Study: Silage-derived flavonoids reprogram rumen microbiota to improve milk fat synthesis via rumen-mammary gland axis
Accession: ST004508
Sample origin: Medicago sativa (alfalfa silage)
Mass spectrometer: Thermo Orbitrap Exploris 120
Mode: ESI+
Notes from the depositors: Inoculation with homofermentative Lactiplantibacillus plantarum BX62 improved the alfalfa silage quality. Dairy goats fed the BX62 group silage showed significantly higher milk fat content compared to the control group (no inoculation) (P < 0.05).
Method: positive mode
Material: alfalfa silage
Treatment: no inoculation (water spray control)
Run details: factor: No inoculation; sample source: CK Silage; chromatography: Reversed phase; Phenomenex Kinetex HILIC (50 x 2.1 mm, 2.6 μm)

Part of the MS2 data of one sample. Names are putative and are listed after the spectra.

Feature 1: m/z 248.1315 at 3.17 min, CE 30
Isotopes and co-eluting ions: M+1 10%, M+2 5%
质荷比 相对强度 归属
159.0838 1.000 C8H15OS+ (loss of C3H7NO2)
122.0271 0.639 C3H8NO2S+
127.1118 0.438 C8H15O+
248.1321 0.089 C11H22NO3S+ precursor
109.1012 0.075 C8H13+
57.0335 0.063 C3H5O+
67.0543 0.049 C5H7+
160.0874 0.047
76.0216 0.043 C2H6NS+
89.0055 0.024
Feature 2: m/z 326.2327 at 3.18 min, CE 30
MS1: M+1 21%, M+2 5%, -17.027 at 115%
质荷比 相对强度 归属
88.0756 1.000 C4H10NO+
71.0492 0.062 C4H7O+
291.1957 0.053 C18H27O3+ (loss of H2O + NH3)
184.1333 0.049 C10H18NO2+
202.1438 0.042 C10H20NO3+
326.2355 0.038 C18H32NO4+ precursor
137.0597 0.037
163.0754 0.028
241.1435 0.024
172.1335 0.024
Feature 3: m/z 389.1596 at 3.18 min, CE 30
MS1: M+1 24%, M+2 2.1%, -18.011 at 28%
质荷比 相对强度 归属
181.0496 1.000 C9H9O4+
389.1592 0.737 C21H25O7+ precursor
209.0809 0.708 C11H13O4+
177.0547 0.475 C10H9O3+
167.0704 0.275 C9H11O3+
55.0180 0.273 C3H3O+
137.0597 0.225 C8H9O2+
371.1499 0.167 C21H23O6+ (loss of H2O)
189.0911 0.164 C12H13O2+
175.0753 0.142 C11H11O2+
Feature 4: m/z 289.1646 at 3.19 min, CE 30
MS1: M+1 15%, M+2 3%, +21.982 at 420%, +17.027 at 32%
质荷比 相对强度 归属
217.1224 1.000 C14H17O2+ (loss of H8O4)
235.1330 0.803 C14H19O3+ (loss of 3 H2O)
121.0649 0.560 C8H9O+
193.1226 0.441 C12H17O2+ (loss of C2H8O4)
253.1427 0.435 C14H21O4+ (loss of 2 H2O)
211.1328 0.405 C12H19O3+ (loss of C2H6O3)
147.1169 0.289 C11H15+
86.0964 0.263
175.1118 0.250 C12H15O+
199.1119 0.243 C14H15O+ (loss of H10O5)
Feature 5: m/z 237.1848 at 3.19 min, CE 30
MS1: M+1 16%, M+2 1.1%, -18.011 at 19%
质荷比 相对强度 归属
83.0491 1.000 C5H7O+
237.1851 0.702 C15H25O2+ precursor
133.1012 0.486 C10H13+
151.1118 0.461 C10H15O+ (loss of C5H10O)
55.0543 0.373 C4H7+
139.1118 0.354 C9H15O+ (loss of C6H10O)
121.1012 0.301 C9H13+
219.1746 0.276 C15H23O+ (loss of H2O)
71.0492 0.249 C4H7O+
109.1011 0.229 C8H13+
Feature 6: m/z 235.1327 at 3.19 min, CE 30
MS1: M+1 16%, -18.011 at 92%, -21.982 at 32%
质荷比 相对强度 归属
217.1224 1.000 C14H17O2+ (loss of H2O)
121.0648 0.980 C8H9O+
235.1328 0.658 C14H19O3+ precursor
199.1118 0.519 C14H15O+ (loss of 2 H2O)
175.1117 0.463 C12H15O+ (loss of C2H4O2)
109.0648 0.415 C7H9O+
81.0698 0.356 C6H9+
189.1273 0.344 C13H17O+ (loss of CH2O2)
171.1169 0.270 C13H15+ (loss of CH2O2 + H2O)
93.0698 0.224 C7H9+
Feature 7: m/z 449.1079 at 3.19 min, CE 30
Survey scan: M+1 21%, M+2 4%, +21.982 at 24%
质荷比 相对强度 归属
287.0552 1.000 C15H11O6+
138.0550 0.117
85.0284 0.078 C4H5O2+
288.0584 0.073
136.0619 0.069
291.1963 0.043
97.0284 0.026
121.0649 0.024
70.0653 0.023
156.0765 0.022
Feature 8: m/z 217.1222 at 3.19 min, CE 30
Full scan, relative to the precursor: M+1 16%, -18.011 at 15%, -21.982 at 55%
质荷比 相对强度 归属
217.1225 1.000 C14H17O2+ precursor
121.0648 0.627 C8H9O+ (loss of C6H8O)
199.1118 0.410 C14H15O+ (loss of H2O)
109.0648 0.354 C7H9O+
81.0699 0.286 C6H9+
171.1168 0.196 C13H15+ (loss of CH2O2)
157.1012 0.182 C12H13+ (loss of C2H4O2)
175.1118 0.148 C12H15O+ (loss of C2H2O)
127.0754 0.139 C7H11O2+ (loss of C7H6)
189.1274 0.139 C13H17O+ (loss of CO)
Feature 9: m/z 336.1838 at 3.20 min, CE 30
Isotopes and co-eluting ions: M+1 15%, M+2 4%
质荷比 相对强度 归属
179.1431 1.000 C12H19O+
161.1326 0.989 C12H17+
197.1537 0.678 C12H21O2+
95.0855 0.406 C7H11+
336.1817 0.349 C15H30NO5S+ precursor
319.1574 0.300 C15H27O5S+ (loss of NH3)
81.0699 0.285 C6H9+
137.1325 0.153 C10H17+
133.1012 0.152 C10H13+
119.0855 0.151 C9H11+
Feature 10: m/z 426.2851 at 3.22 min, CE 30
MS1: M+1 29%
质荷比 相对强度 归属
116.0706 1.000 C5H10NO2+
70.0652 0.457 C4H8N+
408.2751 0.103 C23H38NO5+ (loss of H2O)
275.2005 0.048 C18H27O2+
152.0570 0.044
113.0598 0.042 C6H9O2+
117.0744 0.025
381.2392 0.024
Feature 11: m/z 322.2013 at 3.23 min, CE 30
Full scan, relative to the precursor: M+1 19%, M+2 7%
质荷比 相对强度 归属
322.2018 1.000 C18H28NO4+ precursor
304.1914 0.155 C18H26NO3+ (loss of H2O)
132.0808 0.142 C9H10N+
220.1122 0.130 C16H14N+
178.0863 0.114 C10H12NO2+
305.1295 0.065
277.1337 0.062
188.0709 0.053
276.1960 0.049 C17H26NO2+ (loss of CH2O2)
180.1020 0.045 C10H14NO2+
Feature 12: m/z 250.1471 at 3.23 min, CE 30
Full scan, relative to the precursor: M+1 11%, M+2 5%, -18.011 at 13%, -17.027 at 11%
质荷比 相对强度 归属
161.0994 1.000 C8H17OS+ (loss of C3H7NO2)
69.0699 0.582 C5H9+
233.1204 0.294 C11H21O3S+ (loss of NH3)
111.1168 0.208 C8H15+
250.1477 0.094 C11H24NO3S+ precursor
215.1100 0.089 C11H19O2S+ (loss of H2O + NH3)
232.1367 0.087 C11H22NO2S+ (loss of H2O)
88.0393 0.081 C3H6NO2+
143.0890 0.061 C8H15S+
87.0263 0.057 C4H7S+
Feature 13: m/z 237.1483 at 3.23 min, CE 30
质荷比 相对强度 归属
237.1480 1.000 C14H21O3+ precursor
83.0491 0.624 C5H7O+
151.1118 0.447 C10H15O+ (loss of C4H6O2)
219.1382 0.393 C14H19O2+ (loss of H2O)
133.1012 0.391 C10H13+
81.0698 0.255 C6H9+
121.1011 0.255 C9H13+
139.1118 0.238 C9H15O+ (loss of C5H6O2)
219.1747 0.227
55.0543 0.222 C4H7+
Feature 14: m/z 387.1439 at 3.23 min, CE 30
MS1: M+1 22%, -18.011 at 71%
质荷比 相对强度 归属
137.0597 1.000 C8H9O2+
387.1469 0.943 C21H23O7+ precursor
167.0701 0.534 C9H11O3+
337.1082 0.455 C20H17O5+ (loss of CH6O2)
357.1371 0.452
191.0702 0.346 C11H11O3+
181.0495 0.336 C9H9O4+
351.1227 0.258 C21H19O5+ (loss of 2 H2O)
369.1368 0.231
305.0809 0.204 C19H13O4+ (loss of C2H10O3)
Feature 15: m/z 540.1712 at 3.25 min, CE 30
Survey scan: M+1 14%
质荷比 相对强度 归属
97.0284 1.000 C5H5O2+
365.1552 0.112
105.0335 0.088 C7H5O+
237.0757 0.074 C12H13O5+
137.0595 0.060 C8H9O2+
351.1075 0.044 C17H19O8+
98.0317 0.033
523.2188 0.033
407.1674 0.027
479.1912 0.025
Feature 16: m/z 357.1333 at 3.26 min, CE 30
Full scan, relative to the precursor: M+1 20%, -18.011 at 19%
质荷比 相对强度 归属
307.0966 1.000 C19H15O4+ (loss of CH6O2)
321.1124 0.761 C20H17O4+ (loss of 2 H2O)
137.0598 0.689 C8H9O2+
339.1242 0.584
289.0862 0.479 C19H13O3+ (loss of CH8O3)
357.1357 0.395 C20H21O6+ precursor
327.1231 0.378 C19H19O5+ (loss of CH2O)
165.0546 0.319 C9H9O3+
161.0597 0.243 C10H9O2+
261.0907 0.243 C18H13O2+ (loss of C2H8O4)
Feature 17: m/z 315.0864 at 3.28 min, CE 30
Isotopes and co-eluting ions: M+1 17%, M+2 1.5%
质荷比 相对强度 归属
315.0864 1.000 C17H15O6+ precursor
299.0551 0.078 C16H11O6+ (loss of CH4)
300.0627 0.071 C16H12O6+•
254.0576 0.028 C15H10O4+•
177.0547 0.013
271.0601 0.007 C15H11O5+ (loss of C2H4O)
301.0668 0.007
270.0530 0.006
Feature 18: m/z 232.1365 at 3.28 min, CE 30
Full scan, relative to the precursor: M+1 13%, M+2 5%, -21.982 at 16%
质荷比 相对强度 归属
69.0699 1.000 C5H9+
161.0996 0.814 C8H17OS+ (loss of C3H5NO)
88.0393 0.357 C3H6NO2+
232.1376 0.333 C11H22NO2S+ precursor
111.1169 0.214 C8H15+
62.9900 0.137 CH3OS+
87.0263 0.130 C4H7S+
55.0544 0.106 C4H7+
57.0699 0.103 C4H9+
145.1027 0.096
Feature 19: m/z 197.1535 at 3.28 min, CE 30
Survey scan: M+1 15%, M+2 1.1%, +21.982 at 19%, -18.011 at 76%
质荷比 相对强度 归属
161.1326 1.000 C12H17+ (loss of 2 H2O)
95.0855 0.819 C7H11+
179.1432 0.651 C12H19O+ (loss of H2O)
81.0699 0.573 C6H9+
197.1535 0.547 C12H21O2+ precursor
97.0648 0.385 C6H9O+
119.0856 0.317 C9H11+ (loss of C3H10O2)
133.1013 0.317 C10H13+ (loss of C2H8O2)
137.1326 0.245 C10H17+ (loss of C2H4O2)
85.0648 0.237 C5H9O+
Feature 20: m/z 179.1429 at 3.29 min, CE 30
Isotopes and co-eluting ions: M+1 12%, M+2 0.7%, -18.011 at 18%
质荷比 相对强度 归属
179.1430 1.000 C12H19O+ precursor
161.1325 0.568 C12H17+ (loss of H2O)
81.0699 0.260 C6H9+ (loss of C6H10O)
95.0855 0.232 C7H11+ (loss of C5H8O)
119.0855 0.173 C9H11+ (loss of C3H8O)
135.1168 0.160 C10H15+ (loss of C2H4O)
133.1012 0.146 C10H13+ (loss of C2H6O)
105.0699 0.094 C8H9+ (loss of C4H10O)
97.0648 0.090 C6H9O+ (loss of C6H10)
93.0698 0.085 C7H9+ (loss of C5H10O)

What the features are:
1 (248.1315): C11H22NO3S+; most likely C11H21NO3S as [M+H]+. No structure assigned. Likely class: Carboxylic acids and derivatives. (p = 0.99).
Possible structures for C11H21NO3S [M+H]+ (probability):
CCCCCC(=O)CCSCC(N)C(=O)O (in silico) (10%)
not listed (90%)
2 (326.2327): The ion is C18H32NO4+. (p = 0.99)
3 (389.1596): The ion is C21H25O7+.
4 (289.1646): Best formula C14H24O6 as [M+H]+; not identified further.
5 (237.1848): The ion is C15H25O2+. (p = 1.00)
6 (235.1327): The ion is C14H19O3+. (p = 1.00)
7 (449.1079): The ion is C21H21O11+. Likely class: Flavonoids. (p = 1.00)
8 (217.1222): The ion is C14H17O2+.
9 (336.1838): The ion is C15H30NO5S+.
10 (426.2851): C23H40NO6+; most likely C23H39NO6 as [M+H]+. No structure assigned. Likely class: Carboxylic acids and derivatives.
11 (322.2013): The ion is C18H28NO4+.
12 (250.1471): The ion is C11H24NO3S+. Likely class: Carboxylic acids and derivatives.
13 (237.1483): The ion is C14H21O3+. (p = 0.98)
14 (387.1439): The ion is best explained as C21H23O7+.
15 (540.1712): C24H30NO13+; most likely C24H26O13 as [M+NH4]+. No structure assigned.
Possible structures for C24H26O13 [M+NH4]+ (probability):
O=C(OCC1(O)COC(OC2C(Oc3ccc(O)c(C(=O)O)c3)OCC(O)C2O)C1O)c1ccccc1 (in silico) (23%)
not listed (77%)
16 (357.1333): Level 4: C20H21O6+.
17 (315.0864): [M+H]+ of Velutin (C17H14O6); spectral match. COc1cc(O)c2c(=O)cc(-c3ccc(O)c(OC)c3)oc2c1 The spectrum does not separate it from 3,7-Dihydroxy-3',4'-dimethoxyflavone (COc1ccc(-c2oc3cc(O)ccc3c(=O)c2O)cc1OC).
18 (232.1365): The ion is C11H22NO2S+. (p = 0.93).
Possible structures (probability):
CCCCCCC(O)CSCC(N)C(=O)O as [M+H-H2O]+ (in silico) (7%)
2-heptyl-1,3-thiazolidine-4-carboxylic acid, CCCCCCCC1NC(C(=O)O)CS1 as [M+H]+ (6%)
not listed (87%)
19 (197.1535): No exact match. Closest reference: 12-Hydroxy lauric acid, O=C(O)CCCCCCCCCCCO ([M+H-H2O]+ 199.1693), shifted by -2.0157 (-H2). (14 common, 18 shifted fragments) Ion formula C12H21O2+. The formula is firmer than the structure.
20 (179.1429): Level 3: related to the [M+H-2H2O]+ ion of 10-Hydroxydecanoic acid, O=C(O)CCCCCCCCCO, with +C2H2 (+26.0157 Da). (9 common, 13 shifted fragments) Ion formula C12H19O+. Suggests C2H2 more (two carbons and a double bond). Treat the relationship as a lead only. Co-elutes with 19, which gives this ion as a fragment: possibly formed in the source.
